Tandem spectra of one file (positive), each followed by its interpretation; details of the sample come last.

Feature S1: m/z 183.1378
strong (>30%): 81.0704 [C6H9+] 95.0860 [C7H11+ loss of C4H8O2]
medium (5-30%): 79.0548 [C6H7+] 83.0861 [C6H11+] 85.0653 [C5H9O+ loss of C6H10O] 91.0547 [C7H7+ loss of C4H12O2] 93.0703 [C7H9+ loss of C4H10O2] 97.1016 [C7H13+ loss of C4H6O2] 105.0702 [C8H9+ loss of C3H10O2] 107.0859 [C8H11+ loss of C3H8O2] 109.0651 [C7H9O+ loss of C4H10O] 109.1015 [C8H13+ loss of C3H6O2] 113.9639 119.0857 [C9H11+ loss of C2H8O2] 121.1013 123.0806 123.1169 [C9H15+ loss of C2H4O2] 137.0962 [C9H13O+ loss of C2H6O] 137.1325 [C10H17+ loss of CH2O2] 141.0909 [C8H13O2+ loss of C3H6] 147.1168 [C11H15+ loss of 2 H2O]
weak (<5%): 83.0497 95.0496 125.0963 165.0912 165.1273 183.1379 [C11H19O2+ (precursor)]
Interpretation: Composition C11H19O2+; not identified further. (p = 1.00). RT = 437 s

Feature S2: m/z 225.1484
strong (>30%): 149.1324 [C11H17+ loss of C2H4O3]
medium (5-30%): 81.0704 [C6H9+] 83.0861 [C6H11+] 85.0653 [C5H9O+] 93.0703 [C7H9+] 95.0860 [C7H11+] 101.0237 [C4H5O3+] 105.0702 [C8H9+] 107.0859 [C8H11+] 109.1015 [C8H13+] 119.0857 [C9H11+] 121.1013 123.0806 123.1169 [C9H15+] 133.1012 137.0960 [C9H13O+ loss of C4H8O2] 147.1168 [C11H15+ loss of C2H6O3] 151.0753 [C9H11O2+ loss of C4H10O] 161.1324 [C12H17+ loss of CH2O2 + H2O] 165.0910 [C10H13O2+ loss of C3H8O] 165.1274 [C11H17O+ loss of C2H4O2] 179.1430 [C12H19O+ loss of CH2O2] 189.1275 [C13H17O+ loss of 2 H2O] 189.1637 207.1379 [C13H19O2+ loss of H2O] 225.1478 [C13H21O3+ (precursor)]
weak (<5%): 91.0547 [C7H7+] 109.0651 [C7H9O+]
Interpretation: Composition C13H21O3+; not identified further. (p = 1.00). RT = 438 s

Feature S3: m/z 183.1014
strong (>30%): 81.0705 [C6H9+] 95.0860 [C7H11+ loss of C3H4O3]
medium (5-30%): 79.0548 [C6H7+] 83.0861 [C6H11+] 85.0653 [C5H9O+ loss of C5H6O2] 91.0547 [C7H7+ loss of C3H8O3] 93.0704 [C7H9+ loss of C3H6O3] 97.1016 [C7H13+ loss of C3H2O3] 105.0702 [C8H9+ loss of C2H6O3] 107.0858 [C8H11+ loss of C2H4O3] 109.0651 [C7H9O+ loss of C3H6O2] 109.1014 [C8H13+ loss of C2H2O3] 113.9640 119.0857 [C9H11+ loss of CH2O2 + H2O] 121.1013 123.0806 123.1169 137.1325 141.0910 [C8H13O2+ loss of C2H2O] 147.1168
weak (<5%): 165.1275 183.1015 [C10H15O3+ (precursor)]
Interpretation: Composition C10H15O3+; not identified further. (p = 1.00). RT = 437 s

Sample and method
Source given for the study: environmental samples
MS platform: Q Exactive
Material: seawater extracted on PPL resin
Treatment: xenobiotic mix spike
Dose: 100 ng
Setting: coastal seawater pier
Storage ph: 2
Time: 20 h
Project: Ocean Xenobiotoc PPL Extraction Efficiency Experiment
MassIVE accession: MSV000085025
